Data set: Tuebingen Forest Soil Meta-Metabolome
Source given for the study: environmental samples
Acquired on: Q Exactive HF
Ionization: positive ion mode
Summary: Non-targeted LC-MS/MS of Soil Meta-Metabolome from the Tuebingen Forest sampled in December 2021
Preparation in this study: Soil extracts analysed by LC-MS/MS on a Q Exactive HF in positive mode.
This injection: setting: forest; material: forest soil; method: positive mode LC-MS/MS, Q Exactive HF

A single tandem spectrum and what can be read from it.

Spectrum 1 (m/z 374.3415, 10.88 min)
81.070 (100.0) C6H9+
123.117 (88.1)
151.112 (68.3) C10H15O+
109.065 (35.3) C7H9O+
95.050 (34.8) C6H7O+
67.055 (27.8) C5H7+
95.086 (21.1) C7H11+
109.101 (18.9) C8H13+
57.071 (10.6) C4H9+
152.115 (8.6)
124.120 (8.5)
82.074 (6.7)
107.086 (5.6) C8H11+
79.055 (4.7) C6H7+
121.101 (4.6)
69.070 (4.5) C5H9+

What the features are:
1 (374.3415): Best ion formula, uncertain: C25H44NO+.
